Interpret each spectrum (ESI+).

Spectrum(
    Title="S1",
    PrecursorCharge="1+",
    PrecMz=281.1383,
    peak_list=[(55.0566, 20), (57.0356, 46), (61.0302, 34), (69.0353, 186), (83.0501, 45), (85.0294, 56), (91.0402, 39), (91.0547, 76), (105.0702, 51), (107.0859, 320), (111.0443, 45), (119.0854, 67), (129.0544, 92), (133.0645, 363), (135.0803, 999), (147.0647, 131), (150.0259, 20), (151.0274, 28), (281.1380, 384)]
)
Fragment formulas: 147.0647 C6H11O4+, 135.0803 C9H11O+, 133.0645 C9H9O+, 129.0544 C6H9O3+, 107.0859 C8H11+, 91.0547 C7H7+. Composition C15H21O5+; not identified further. (p = 0.99). Retention 0.8 min.

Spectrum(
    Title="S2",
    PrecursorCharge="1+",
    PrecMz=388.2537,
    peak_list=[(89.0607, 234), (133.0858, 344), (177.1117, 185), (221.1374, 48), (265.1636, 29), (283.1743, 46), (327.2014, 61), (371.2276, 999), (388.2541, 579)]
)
Peaks explained: 371.2276 C16H35O9+, 177.1117 C8H17O4+, 133.0858 C6H13O3+, 89.0607 C4H9O2+. Octaethylene glycol, OCCOCCOCCOCCOCCOCCOCCOCCO; C16H34O9, [M+NH4]+. No standard was run. (p = 0.92). Retention 0.4 min.
Candidates for C16H34O9 [M+NH4]+, with the chance of each: Octaethylene glycol, OCCOCCOCCOCCOCCOCCOCCOCCO 0.92; other 0.08

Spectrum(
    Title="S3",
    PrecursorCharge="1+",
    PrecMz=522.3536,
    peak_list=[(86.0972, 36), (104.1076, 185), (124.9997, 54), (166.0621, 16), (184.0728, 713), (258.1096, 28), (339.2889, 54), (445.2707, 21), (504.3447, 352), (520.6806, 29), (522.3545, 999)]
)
Fragment formulas: 504.3447 C26H51NO6P+, 339.2889 C21H39O3+, 184.0728 C5H15NO4P+, 124.9997 C2H6O4P+, 104.1076 C5H14NO+, 86.0972 C5H12N+. lysophosphatidylcholine; LPC 18:1; C26H52NO7P; [M+H]+. Retention 1.8 min.

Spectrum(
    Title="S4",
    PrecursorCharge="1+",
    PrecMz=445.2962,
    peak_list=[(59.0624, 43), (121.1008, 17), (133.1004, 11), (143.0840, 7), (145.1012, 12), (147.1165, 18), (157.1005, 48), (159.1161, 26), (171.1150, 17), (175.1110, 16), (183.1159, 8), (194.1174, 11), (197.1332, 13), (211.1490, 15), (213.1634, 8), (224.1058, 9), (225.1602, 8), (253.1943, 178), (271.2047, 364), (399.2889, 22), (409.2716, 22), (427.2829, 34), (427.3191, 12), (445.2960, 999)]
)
Main product ions: 271.2047 C19H27O+, 253.1943 C19H25+, 157.1005 C12H13+. Likely formula C27H40O5 ([M+H]+, ion C27H41O5+). (p = 0.95). Retention 0.7 min.

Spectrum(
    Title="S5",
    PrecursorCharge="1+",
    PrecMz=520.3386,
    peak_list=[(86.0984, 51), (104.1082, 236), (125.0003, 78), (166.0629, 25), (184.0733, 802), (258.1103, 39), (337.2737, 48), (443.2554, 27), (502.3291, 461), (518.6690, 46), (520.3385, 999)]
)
Assigned ions: 502.3291 C26H49NO6P+, 337.2737 C21H37O3+, 258.1103 C8H21NO6P+, 184.0733 C5H15NO4P+, 125.0003 C2H6O4P+. lysophosphatidylcholine; LPC 18:2; C26H50NO7P; [M+H]+. Retention 1.3 min.

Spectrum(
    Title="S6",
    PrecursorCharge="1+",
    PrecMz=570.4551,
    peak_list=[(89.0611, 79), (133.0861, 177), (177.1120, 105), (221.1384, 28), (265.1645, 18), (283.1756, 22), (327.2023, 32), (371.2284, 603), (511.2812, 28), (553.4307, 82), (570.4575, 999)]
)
Assigned ions: 553.4307 C29H61O9+, 371.2284 C16H35O9+, 177.1120 C8H17O4+, 133.0861 C6H13O3+. Likely formula C29H60O9 ([M+NH4]+, ion C29H64NO9+). Likely class: Organooxygen compounds. (p = 0.96). Retention 1.9 min.
Candidates for C29H60O9 [M+NH4]+, with the chance of each: CCCCCCCCCCCC(C)OCCOCCOCCOCCOCCOCCOCCOCCO 0.23; CCCCCCCCCCCCCOCCOCCOCCOCCOCCOCCOCCOCCO 0.06; CCCCCCC(CCCCCC)OCCOCCOCCOCCOCCOCCOCCOCCO (in silico) 0.03; other 0.68

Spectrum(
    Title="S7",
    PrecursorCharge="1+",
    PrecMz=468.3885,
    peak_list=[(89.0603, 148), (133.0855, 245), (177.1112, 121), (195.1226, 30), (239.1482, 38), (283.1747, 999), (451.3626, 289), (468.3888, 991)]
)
Fragment formulas: 451.3626 C24H51O7+, 283.1747 C12H27O7+. Likely formula C24H50O7 ([M+NH4]+, ion C24H54NO7+). (p = 0.98). Retention 1.6 min.
Candidates for C24H50O7 [M+NH4]+, with the chance of each: Hexaethylene glycol monododecyl ether, CCCCCCCCCCCCOCCOCCOCCOCCOCCOCCO 0.45; CCCCCCCCCCC(C)OCCOCCOCCOCCOCCOCCO (in silico) 0.04; CCCCCCCC(CCCC)OCCOCCOCCOCCOCCOCCO 0.03; other 0.48

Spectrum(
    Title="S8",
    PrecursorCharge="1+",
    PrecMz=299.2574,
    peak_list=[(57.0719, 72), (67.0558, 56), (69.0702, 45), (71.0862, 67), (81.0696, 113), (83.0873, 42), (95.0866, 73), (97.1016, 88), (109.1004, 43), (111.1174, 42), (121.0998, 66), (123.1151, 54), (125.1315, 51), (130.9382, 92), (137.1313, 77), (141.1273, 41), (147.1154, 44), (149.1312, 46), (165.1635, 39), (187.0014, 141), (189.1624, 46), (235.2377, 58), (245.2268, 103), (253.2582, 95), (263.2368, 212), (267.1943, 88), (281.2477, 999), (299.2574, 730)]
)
Assigned ions: 281.2477 C18H33O2+, 263.2368 C18H31O+. Likely formula C18H34O3 ([M+H]+, ion C18H35O3+). Likely class: Fatty Acyls. (p = 0.96). Retention 1.0 min.
Candidates for C18H34O3 [M+H]+, with the chance of each: 10-Oxooctadecanoic acid, CCCCCCCCC(=O)CCCCCCCCC(=O)O 0.16; FA 18:1+1O, CCCCCCCCC1OC1CCCCCCCC(=O)O 0.07; 9-Oxooctadecanoic acid, CCCCCCCCCC(=O)CCCCCCCC(=O)O 0.04; 8-oxo-octadecanoic acid, CCCCCCCCCCC(=O)CCCCCCC(=O)O 0.04; other 0.69

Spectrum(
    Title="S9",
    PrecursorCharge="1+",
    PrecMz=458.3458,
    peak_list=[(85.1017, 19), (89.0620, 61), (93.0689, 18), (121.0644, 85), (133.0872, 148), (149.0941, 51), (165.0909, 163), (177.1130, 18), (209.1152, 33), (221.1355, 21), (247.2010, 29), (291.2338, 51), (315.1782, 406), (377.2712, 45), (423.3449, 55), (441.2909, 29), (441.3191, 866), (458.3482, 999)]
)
Peaks explained: 441.3191 C25H45O6+, 315.1782 C16H27O6+. Likely formula C25H44O6 ([M+NH4]+, ion C25H48NO6+). (p = 0.98). Retention 1.6 min.
Candidates for C25H44O6 [M+NH4]+, with the chance of each: CCCCCCC(C)(C)c1ccc(OCCOCCOCCOCCOCCO)cc1 0.50; CCCCCCCCCc1ccc(OCCOCCOCCOCCOCCO)cc1 0.06; CCC(C)CCC(CC)c1ccc(OCCOCCOCCOCCOCCO)cc1 0.04; CCCCCC(C)(CC)c1ccc(OCCOCCOCCOCCOCCO)cc1 0.04; other 0.36

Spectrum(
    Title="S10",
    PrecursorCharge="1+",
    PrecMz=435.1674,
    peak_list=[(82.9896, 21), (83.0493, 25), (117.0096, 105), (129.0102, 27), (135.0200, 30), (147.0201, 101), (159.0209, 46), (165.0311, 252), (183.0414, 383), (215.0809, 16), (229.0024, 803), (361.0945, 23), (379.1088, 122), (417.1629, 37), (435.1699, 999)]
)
Likely formula C19H32O7P2 ([M+H]+, ion C19H33O7P2+). (p = 0.95). Retention 1.9 min.
Candidates for C19H32O7P2 [M+H]+, with the chance of each: CC(C)(C)c1ccc(OP2OCC(CO)(COP(O)O)CO2)c(C(C)(C)C)c1 (in silico) 0.20; other 0.80

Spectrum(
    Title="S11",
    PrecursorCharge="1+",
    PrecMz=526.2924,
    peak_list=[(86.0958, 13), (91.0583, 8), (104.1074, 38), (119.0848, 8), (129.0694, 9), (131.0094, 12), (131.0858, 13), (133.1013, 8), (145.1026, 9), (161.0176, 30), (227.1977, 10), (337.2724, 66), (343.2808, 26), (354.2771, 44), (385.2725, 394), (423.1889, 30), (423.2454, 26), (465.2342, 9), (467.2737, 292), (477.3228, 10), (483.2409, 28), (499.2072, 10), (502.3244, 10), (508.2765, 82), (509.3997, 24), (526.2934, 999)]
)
LPE 22:6, C27H44NO7P, [M+H]+; lysophosphatidylethanolamine by its class-specific fragments. Retention 1.3 min.

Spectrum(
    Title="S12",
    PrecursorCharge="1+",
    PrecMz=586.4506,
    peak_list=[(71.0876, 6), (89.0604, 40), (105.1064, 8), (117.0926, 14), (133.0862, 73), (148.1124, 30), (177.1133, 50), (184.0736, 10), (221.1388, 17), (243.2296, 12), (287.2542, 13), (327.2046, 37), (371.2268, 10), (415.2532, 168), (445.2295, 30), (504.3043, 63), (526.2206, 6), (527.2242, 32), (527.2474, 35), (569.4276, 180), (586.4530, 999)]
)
Peaks explained: 569.4276 C29H61O10+, 415.2532 C18H39O10+. Likely formula C29H60O10 ([M+NH4]+, ion C29H64NO10+). (p = 0.92). Retention 1.4 min.
Candidates for C29H60O10 [M+NH4]+, with the chance of each: CCCCCCCCCCCOCCOCCOCCOCCOCCOCCOCCOCCOCCO 0.24; CCCCCCCCCC(C)OCCOCCOCCOCCOCCOCCOCCOCCOCCO (in silico) 0.05; other 0.71

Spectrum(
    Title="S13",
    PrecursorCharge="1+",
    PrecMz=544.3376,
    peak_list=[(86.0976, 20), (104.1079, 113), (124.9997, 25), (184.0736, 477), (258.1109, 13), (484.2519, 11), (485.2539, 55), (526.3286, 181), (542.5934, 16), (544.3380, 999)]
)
Peaks explained: 526.3286 C28H49NO6P+, 184.0736 C5H15NO4P+. Fragments are those of a lysophosphatidylcholine. Mass fits LPC 20:4, C28H50NO7P, as [M+H]+. Retention 1.4 min.

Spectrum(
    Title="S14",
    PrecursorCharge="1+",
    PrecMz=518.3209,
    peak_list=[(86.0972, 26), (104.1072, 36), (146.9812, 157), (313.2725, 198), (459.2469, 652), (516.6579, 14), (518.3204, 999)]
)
Peaks explained: 459.2469 C21H41NaO7P+, 313.2725 C19H37O3+, 146.9812 C2H5NaO4P+, 104.1072 C5H14NO+, 86.0972 C5H12N+. Composition C24H50NNaO7P+; not identified further. Likely class: Glycerophospholipids. (p = 1.00). Retention 1.5 min.

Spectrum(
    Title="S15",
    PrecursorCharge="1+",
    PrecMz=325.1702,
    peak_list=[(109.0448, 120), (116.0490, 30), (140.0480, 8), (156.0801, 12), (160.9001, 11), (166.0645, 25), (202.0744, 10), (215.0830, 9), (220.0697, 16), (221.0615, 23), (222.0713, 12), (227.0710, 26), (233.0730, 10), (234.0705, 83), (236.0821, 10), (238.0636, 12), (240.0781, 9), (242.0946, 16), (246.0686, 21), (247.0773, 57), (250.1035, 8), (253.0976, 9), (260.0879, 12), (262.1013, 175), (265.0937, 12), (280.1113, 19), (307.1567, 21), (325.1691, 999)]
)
Diagnostic: 109.0448 fluorobenzyl. [M+H]+, C20H21FN2O, CN(C)CCCC1(c2ccc(F)cc2)OCc2cc(C#N)ccc21, Citalopram [level 2]. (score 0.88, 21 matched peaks). Retention 0.6 min.

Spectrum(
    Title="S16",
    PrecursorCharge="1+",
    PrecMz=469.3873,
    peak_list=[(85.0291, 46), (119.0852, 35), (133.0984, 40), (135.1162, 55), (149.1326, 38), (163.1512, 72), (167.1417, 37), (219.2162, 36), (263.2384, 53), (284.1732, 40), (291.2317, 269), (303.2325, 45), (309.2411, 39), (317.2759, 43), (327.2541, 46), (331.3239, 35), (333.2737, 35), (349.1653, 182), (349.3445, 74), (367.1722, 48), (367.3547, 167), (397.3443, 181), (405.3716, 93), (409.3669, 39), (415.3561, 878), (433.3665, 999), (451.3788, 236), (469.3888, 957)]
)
Main product ions: 451.3788 C28H51O4+, 433.3665 C28H49O3+, 415.3561 C28H47O2+. Likely formula C28H52O5 ([M+H]+, ion C28H53O5+). (p = 0.85). Retention 1.5 min.

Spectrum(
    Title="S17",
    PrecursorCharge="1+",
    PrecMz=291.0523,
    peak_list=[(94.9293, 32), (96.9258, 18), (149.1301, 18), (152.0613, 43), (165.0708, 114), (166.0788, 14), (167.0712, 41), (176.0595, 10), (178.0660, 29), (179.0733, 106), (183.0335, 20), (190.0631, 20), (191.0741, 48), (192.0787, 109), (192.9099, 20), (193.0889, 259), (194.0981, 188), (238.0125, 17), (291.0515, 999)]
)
Likely formula C15H12N2O2 ([M+K]+, ion C15H12KN2O2+). This ion alone may not settle the call. (p = 0.90). Retention 0.5 min.

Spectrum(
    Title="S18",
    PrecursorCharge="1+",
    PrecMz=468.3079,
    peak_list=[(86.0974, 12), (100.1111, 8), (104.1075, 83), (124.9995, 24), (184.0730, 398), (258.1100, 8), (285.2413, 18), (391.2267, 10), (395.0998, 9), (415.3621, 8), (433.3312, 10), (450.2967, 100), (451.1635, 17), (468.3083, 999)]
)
Fragment formulas: 450.2967 C22H45NO6P+, 285.2413 C17H33O3+, 184.0730 C5H15NO4P+, 124.9995 C2H6O4P+, 104.1075 C5H14NO+. [M+H]+ of LPC 14:0, C22H46NO7P (rule-based lipid annotation). Retention 1.1 min.

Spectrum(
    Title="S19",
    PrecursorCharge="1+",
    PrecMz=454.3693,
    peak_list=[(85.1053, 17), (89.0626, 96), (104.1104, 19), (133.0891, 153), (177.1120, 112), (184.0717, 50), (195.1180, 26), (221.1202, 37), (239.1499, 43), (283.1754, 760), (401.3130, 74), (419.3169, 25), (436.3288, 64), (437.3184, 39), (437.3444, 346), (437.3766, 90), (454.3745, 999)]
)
Fragment formulas: 437.3444 C23H49O7+, 283.1754 C12H27O7+, 239.1499 C10H23O6+, 177.1120 C8H17O4+. Composition C23H52NO7+; not identified further. (p = 1.00). Retention 1.3 min.

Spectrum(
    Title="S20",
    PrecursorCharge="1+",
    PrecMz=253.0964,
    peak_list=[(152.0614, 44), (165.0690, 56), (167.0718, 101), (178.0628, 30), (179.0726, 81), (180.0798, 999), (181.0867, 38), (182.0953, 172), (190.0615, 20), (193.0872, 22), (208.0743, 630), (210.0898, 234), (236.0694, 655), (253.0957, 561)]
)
Main product ions: 236.0694 C15H10NO2+, 208.0743 C14H10NO+, 180.0798 C13H10N+. Likely formula C15H12N2O2 ([M+H]+, ion C15H13N2O2+). (p = 0.97). Retention 0.5 min.

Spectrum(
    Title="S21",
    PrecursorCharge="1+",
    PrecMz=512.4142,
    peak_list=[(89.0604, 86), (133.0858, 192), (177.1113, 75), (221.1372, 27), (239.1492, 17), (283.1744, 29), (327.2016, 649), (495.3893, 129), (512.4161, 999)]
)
Likely formula C26H54O8 ([M+NH4]+, ion C26H58NO8+). (p = 0.97). Retention 1.6 min.
Candidates for C26H54O8 [M+NH4]+, with the chance of each: Dodecylheptaglycol, CCCCCCCCCCCCOCCOCCOCCOCCOCCOCCOCCO 0.18; CCCCCCCCCCC(C)OCCOCCOCCOCCOCCOCCOCCO (in silico) 0.07; CCCCCCCC(CCCC)OCCOCCOCCOCCOCCOCCOCCO 0.06; other 0.69

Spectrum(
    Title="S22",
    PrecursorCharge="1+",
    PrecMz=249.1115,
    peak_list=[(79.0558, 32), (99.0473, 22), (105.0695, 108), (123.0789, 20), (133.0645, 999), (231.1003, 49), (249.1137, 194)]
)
Assigned ions: 231.1003 C14H15O3+, 133.0645 C9H9O+, 105.0695 C8H9+. Composition C14H17O4+; not identified further. (p = 1.00). Retention 1.3 min.

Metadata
Organism: Homo sapiens
Preparation in this study: Serum lipid extraction.
Sample: method: LC-QTOF positive mode; material: serum; clinical group: secondary progressive multiple sclerosis
Data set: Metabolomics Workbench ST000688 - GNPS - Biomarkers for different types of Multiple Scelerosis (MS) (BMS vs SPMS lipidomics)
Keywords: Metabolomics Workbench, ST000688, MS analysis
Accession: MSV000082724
